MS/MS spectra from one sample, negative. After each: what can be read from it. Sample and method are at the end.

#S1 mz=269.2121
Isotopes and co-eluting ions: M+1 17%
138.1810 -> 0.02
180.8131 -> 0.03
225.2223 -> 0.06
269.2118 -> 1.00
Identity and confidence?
Composition C16H29O3-; not identified further. (p = 0.94). It comes off at 877 s. CE 25.
Annotated peaks: 225.2223: C15H29O- loss of CO2 | 269.2118: C16H29O3- precursor

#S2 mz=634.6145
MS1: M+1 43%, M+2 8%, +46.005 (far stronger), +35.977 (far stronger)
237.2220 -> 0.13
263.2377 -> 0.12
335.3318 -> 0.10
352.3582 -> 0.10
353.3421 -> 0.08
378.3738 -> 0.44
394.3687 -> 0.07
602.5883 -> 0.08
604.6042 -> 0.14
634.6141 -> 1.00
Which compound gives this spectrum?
Composition C41H80NO3-; not identified further. Likely class: Sphingolipids. (p = 1.00). It comes off at 827 s. CE 25.
Annotated peaks: 237.2220: C16H29O- | 263.2377: C18H31O- | 335.3318: C23H43O- | 352.3582: C23H46NO- | 353.3421: C23H45O2- | 378.3738: C25H48NO- | 394.3687: C25H48NO2- | 602.5883: C40H76NO2- loss of CH4O | 604.6042: C40H78NO2- loss of CH2O | 634.6141: C41H80NO3- precursor

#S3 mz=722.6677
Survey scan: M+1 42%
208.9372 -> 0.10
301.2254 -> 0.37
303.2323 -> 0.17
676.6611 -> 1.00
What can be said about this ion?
Composition C45H88NO5-; not identified further. Likely class: Sphingolipids. (p = 0.96). It comes off at 874 s. CE 25.
Annotated peaks: 303.2323: C20H31O2- | 676.6611: C44H86NO3- loss of CH2O2

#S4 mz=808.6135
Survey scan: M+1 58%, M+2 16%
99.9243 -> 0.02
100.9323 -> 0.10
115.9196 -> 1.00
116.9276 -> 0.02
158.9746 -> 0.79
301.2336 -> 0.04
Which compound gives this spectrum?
Unassigned. It comes off at 854 s. CE 25.

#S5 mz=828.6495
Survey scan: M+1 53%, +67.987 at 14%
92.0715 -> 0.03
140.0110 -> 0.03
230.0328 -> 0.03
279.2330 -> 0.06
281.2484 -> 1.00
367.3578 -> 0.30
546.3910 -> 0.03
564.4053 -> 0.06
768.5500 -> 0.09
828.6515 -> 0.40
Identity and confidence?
Head-group and chain ions give phosphatidylethanolamine: PE 18:1_24:0, C47H92NO8P, [M-H]-. It comes off at 855 s. CE 25.
Annotated peaks: 279.2330: C18H31O2- | 281.2484: C18H33O2- | 367.3578: C24H47O2- | 828.6515: C47H91NO8P- precursor

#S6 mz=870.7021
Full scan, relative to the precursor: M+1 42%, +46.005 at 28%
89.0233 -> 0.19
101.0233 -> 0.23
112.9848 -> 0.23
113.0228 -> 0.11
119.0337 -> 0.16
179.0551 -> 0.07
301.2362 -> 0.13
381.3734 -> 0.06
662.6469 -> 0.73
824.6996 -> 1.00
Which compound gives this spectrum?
Composition C50H96NO10-; not identified further. Likely class: Sphingolipids. (p = 0.99). It comes off at 829 s. CE 25.
Annotated peaks: 101.0233: C4H5O3- | 179.0551: C6H11O6- | 381.3734: C25H49O2- | 662.6469: C43H84NO3- | 824.6996: C49H94NO8- loss of CH2O2

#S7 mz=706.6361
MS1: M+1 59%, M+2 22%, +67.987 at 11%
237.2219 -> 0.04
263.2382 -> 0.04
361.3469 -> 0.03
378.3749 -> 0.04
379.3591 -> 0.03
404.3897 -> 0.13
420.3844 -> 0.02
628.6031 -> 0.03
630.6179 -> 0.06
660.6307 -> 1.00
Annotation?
Composition C44H84NO5-; not identified further. Likely class: Sphingolipids. (p = 1.00). It comes off at 822 s. CE 25.
Annotated peaks: 237.2219: C16H29O- | 404.3897: C27H50NO- | 630.6179: C42H80NO2- loss of C2H4O3 | 660.6307: C43H82NO3- loss of CH2O2

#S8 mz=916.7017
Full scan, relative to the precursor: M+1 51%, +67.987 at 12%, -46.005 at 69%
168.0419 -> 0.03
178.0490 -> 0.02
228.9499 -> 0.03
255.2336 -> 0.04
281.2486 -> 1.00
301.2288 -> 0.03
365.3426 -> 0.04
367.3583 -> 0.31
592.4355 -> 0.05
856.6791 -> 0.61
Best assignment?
phosphatidylcholine; PC 18:1_24:0; C50H98NO8P; [M+HCOO]-. It comes off at 837 s. CE 25.
Annotated peaks: 255.2336: C16H31O2- | 281.2486: C18H33O2- | 367.3583: C24H47O2- | 592.4355: C31H63NO7P- | 856.6791: C49H95NO8P- loss of C2H4O2

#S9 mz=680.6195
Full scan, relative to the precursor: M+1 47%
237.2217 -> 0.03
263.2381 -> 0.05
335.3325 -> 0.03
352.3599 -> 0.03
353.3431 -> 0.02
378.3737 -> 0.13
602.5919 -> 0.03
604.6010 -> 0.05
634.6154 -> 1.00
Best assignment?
Composition C42H82NO5-; not identified further. Likely class: Sphingolipids. (p = 1.00). It comes off at 831 s. CE 25.
Annotated peaks: 263.2381: C18H31O- | 378.3737: C25H48NO- | 634.6154: C41H80NO3- loss of CH2O2

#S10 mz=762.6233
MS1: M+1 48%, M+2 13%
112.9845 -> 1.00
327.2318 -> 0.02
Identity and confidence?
Composition C44H85NNaO7-; not identified further. This ion alone may not settle the call. (p = 0.98). It comes off at 860 s. CE 25.
Annotated peaks: 112.9845: C2H2NaO4-

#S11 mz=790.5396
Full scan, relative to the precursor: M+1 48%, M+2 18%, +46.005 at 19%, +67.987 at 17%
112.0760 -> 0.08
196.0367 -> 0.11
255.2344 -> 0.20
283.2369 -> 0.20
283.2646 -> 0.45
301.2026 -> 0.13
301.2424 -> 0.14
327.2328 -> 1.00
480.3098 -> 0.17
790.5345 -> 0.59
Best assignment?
Lipid: PE 18:0_22:6 (C45H78NO8P, [M-H]-). It comes off at 844 s. CE 25.
Annotated peaks: 112.0760: C6H10NO- | 196.0367: C9H8O5-• | 283.2646: C18H35O2- | 301.2026: C16H29O5- | 327.2328: C22H31O2- | 480.3098: C23H47NO7P- | 790.5345: C45H77NO8P- precursor

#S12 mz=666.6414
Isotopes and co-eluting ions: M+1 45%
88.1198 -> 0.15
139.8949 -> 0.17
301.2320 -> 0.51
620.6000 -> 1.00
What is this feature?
Composition C42H84NO4-; not identified further. (p = 0.95). It comes off at 879 s. CE 25.
Annotated peaks: 620.6000: C40H78NO3- loss of C2H6O

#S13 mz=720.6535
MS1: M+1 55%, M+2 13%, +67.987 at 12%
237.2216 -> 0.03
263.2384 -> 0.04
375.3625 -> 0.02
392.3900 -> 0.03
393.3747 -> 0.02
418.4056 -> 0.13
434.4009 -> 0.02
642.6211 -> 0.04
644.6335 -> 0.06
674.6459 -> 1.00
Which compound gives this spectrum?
Composition C45H86NO5-; not identified further. Likely class: Sphingolipids. (p = 1.00). It comes off at 852 s. CE 25.
Annotated peaks: 418.4056: C28H52NO- | 644.6335: C43H82NO2- loss of C2H4O3 | 674.6459: C44H84NO3- loss of CH2O2

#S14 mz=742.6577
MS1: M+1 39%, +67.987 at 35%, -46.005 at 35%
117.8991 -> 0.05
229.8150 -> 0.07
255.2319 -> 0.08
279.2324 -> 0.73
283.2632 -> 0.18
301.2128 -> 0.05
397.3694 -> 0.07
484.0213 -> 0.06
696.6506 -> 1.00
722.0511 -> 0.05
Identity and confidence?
Composition C44H88NO7-; not identified further. Likely class: Sphingolipids. (p = 1.00). It comes off at 836 s. CE 25.
Annotated peaks: 255.2319: C16H31O2- | 279.2324: C18H31O2- | 283.2632: C18H35O2- | 397.3694: C25H49O3- | 696.6506: C43H86NO5- loss of CH2O2

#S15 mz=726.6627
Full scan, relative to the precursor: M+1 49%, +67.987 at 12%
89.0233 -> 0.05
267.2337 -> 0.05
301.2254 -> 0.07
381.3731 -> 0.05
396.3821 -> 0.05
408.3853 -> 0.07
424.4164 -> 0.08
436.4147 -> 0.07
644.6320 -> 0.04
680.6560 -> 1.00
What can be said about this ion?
Composition C44H88NO6-; not identified further. Likely class: Sphingolipids. (p = 1.00). It comes off at 854 s. CE 25.
Annotated peaks: 267.2337: C17H31O2- | 381.3731: C25H49O2- | 408.3853: C26H50NO2- | 424.4164: C27H54NO2- | 436.4147: C28H54NO2- | 680.6560: C43H86NO4- loss of CH2O2

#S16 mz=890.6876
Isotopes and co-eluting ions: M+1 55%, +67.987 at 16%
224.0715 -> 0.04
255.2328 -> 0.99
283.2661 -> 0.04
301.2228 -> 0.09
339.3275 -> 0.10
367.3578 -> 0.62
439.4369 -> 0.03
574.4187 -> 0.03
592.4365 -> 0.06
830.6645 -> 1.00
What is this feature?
Head-group and chain ions give phosphatidylcholine: PC 16:0_24:0, C48H96NO8P, [M+HCOO]-. Branching and the place of the chain on the backbone are not determined. It comes off at 834 s. CE 25.
Annotated peaks: 255.2328: C16H31O2- | 339.3275: C22H43O2- | 367.3578: C24H47O2- | 830.6645: C47H93NO8P- loss of C2H4O2

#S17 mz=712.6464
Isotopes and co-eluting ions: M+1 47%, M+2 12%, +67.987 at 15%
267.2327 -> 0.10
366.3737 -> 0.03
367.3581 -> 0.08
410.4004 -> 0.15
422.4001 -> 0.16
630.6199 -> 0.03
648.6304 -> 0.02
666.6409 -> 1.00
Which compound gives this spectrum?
Composition C43H86NO6-; not identified further. Likely class: Sphingolipids. (p = 1.00). It comes off at 827 s. CE 25.
Annotated peaks: 267.2327: C17H31O2- | 367.3581: C24H47O2- | 410.4004: C26H52NO2- | 422.4001: C27H52NO2- | 666.6409: C42H84NO4- loss of CH2O2

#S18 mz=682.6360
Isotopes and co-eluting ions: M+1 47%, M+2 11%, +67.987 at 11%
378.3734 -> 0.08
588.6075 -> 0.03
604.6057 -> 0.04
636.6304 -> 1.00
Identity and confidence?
Composition C42H84NO5-; not identified further. Likely class: Sphingolipids. (p = 1.00). It comes off at 852 s. CE 25.
Annotated peaks: 378.3734: C25H48NO- | 636.6304: C41H82NO3- loss of CH2O2

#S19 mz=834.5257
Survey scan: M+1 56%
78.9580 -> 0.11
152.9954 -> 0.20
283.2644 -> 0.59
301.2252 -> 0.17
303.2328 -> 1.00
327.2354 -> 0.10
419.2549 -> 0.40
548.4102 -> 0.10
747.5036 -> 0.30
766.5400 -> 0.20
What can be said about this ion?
Likely formula C46H78NO10P ([M-H]-, ion C46H77NO10P-). Likely class: Glycerophospholipids. (p = 0.98). It comes off at 829 s. CE 25.
Annotated peaks: 152.9954: C3H6O5P- | 283.2644: C18H35O2- | 303.2328: C20H31O2- | 548.4102: C36H54NO3-

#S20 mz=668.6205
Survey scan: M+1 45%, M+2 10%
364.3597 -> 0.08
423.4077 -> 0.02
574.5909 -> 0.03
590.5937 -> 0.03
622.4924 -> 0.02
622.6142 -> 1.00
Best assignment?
Composition C41H82NO5-; not identified further. Likely class: Sphingolipids. (p = 1.00). It comes off at 825 s. CE 25.
Annotated peaks: 622.6142: C40H80NO3- loss of CH2O2

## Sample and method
MS platform: Thermo Q Exactive Plus Orbitrap
Method: negative mode, reversed phase C18
Run type: pooled QC
Run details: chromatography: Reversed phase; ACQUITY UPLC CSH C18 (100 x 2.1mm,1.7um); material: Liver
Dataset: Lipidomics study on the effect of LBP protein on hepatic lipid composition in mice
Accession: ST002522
